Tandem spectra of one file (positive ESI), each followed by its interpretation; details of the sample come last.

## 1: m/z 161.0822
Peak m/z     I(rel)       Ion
54.035       0.152        C3H4N+ (loss of C5H5N3)
66.034       0.067        C4H4N+ (loss of C4H5N3)
67.030       0.082        C3H3N2+ (loss of C5H6N2)
68.050       0.495        C4H6N+ (loss of C4H3N3)
69.045       0.116        C3H5N2+ (loss of C5H4N2)
79.030       0.211        C4H3N2+ (loss of C4H6N2)
92.050       0.102        C6H6N+ (loss of C2H3N3)
93.045       0.743        C5H5N2+ (loss of C3H4N2)
95.061       0.207        C5H7N2+ (loss of C3H2N2)
96.045       0.296
108.055      0.071        C5H6N3+ (loss of C3H3N)
111.055      0.087
119.061      0.216        C7H7N2+ (loss of CH2N2)
120.056      1.000        C6H6N3+ (loss of C2H3N)
121.064      0.256        C6H7N3+•
133.065      0.563
134.071      0.253        C7H8N3+ (loss of HCN)
161.082      0.906        C8H9N4+ precursor
The ion is C8H9N4+. (p = 1.00). Elutes at 0.1 min.

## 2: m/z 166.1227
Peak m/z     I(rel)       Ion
81.069       0.046        C6H9+ (loss of C4H7NO)
92.063       0.055        C7H8+•
93.070       0.117        C7H9+ (loss of C3H7NO)
107.086      0.118        C8H11+ (loss of C2H5NO)
138.091      0.041        C8H12NO+ (loss of C2H4)
157.142      0.052
166.123      1.000        C10H16NO+ precursor
The ion is C10H16NO+. (p = 1.00). Elutes at 0.1 min.

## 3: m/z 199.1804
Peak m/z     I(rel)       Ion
55.055       0.036
69.070       0.028
72.045       0.061        C3H6NO+ (loss of C8H17N)
74.097       1.000        C4H12N+ (loss of C7H11NO)
83.086       0.087        C6H11+ (loss of C5H12N2O)
100.076      0.288        C5H10NO+ (loss of C6H13N)
199.181      0.196        C11H23N2O+ precursor
C11H23N2O+; most likely C11H22N2O as [M+H]+. No structure assigned. Class: Organic carbonic acids and derivatives. (p = 0.96). Elutes at 0.1 min.
Chance of each structure for C11H22N2O [M+H]+: 3-cyclohexyl-1,1-diethylurea, CCN(CC)C(=O)NC1CCCCC1: 0.20; not listed: 0.80

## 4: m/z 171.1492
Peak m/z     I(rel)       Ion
55.055       0.127        C4H7+ (loss of C5H12N2O)
69.070       0.044        C5H9+ (loss of C4H10N2O)
72.045       0.999        C3H6NO+ (loss of C6H13N)
72.081       0.022
83.086       0.261        C6H11+ (loss of C3H8N2O)
84.045       0.047        C4H6NO+ (loss of C5H13N)
89.071       1.000        C3H9N2O+ (loss of C6H10)
171.149      0.847        C9H19N2O+ precursor
C9H19N2O+; most likely C9H18N2O as [M+H]+. No structure assigned. (p = 0.90). Elutes at 0.0 min.
Chance of each structure for C9H18N2O [M+H]+: 3-Cyclohexyl-1,1-dimethylurea, CN(C)C(=O)NC1CCCCC1: 0.28; not listed: 0.72

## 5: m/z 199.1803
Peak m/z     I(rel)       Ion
55.055       0.025
69.070       0.042        C5H9+ (loss of C6H14N2O)
72.045       0.079        C3H6NO+ (loss of C8H17N)
74.097       1.000        C4H12N+ (loss of C7H11NO)
83.086       0.063        C6H11+ (loss of C5H12N2O)
100.076      0.280        C5H10NO+ (loss of C6H13N)
199.180      0.197        C11H23N2O+ precursor
C11H23N2O+; most likely C11H22N2O as [M+H]+. No structure assigned. Class: Organic carbonic acids and derivatives. (p = 0.96). Elutes at 0.1 min.
Chance of each structure for C11H22N2O [M+H]+: 3-cyclohexyl-1,1-diethylurea, CCN(CC)C(=O)NC1CCCCC1: 0.20; not listed: 0.80

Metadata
Species: Bacillus subtilis
Instrument: Q Exactive HF
Preparation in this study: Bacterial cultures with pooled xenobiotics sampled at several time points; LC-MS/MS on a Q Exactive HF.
Method: Q Exactive HF
Time: time point 8
Study: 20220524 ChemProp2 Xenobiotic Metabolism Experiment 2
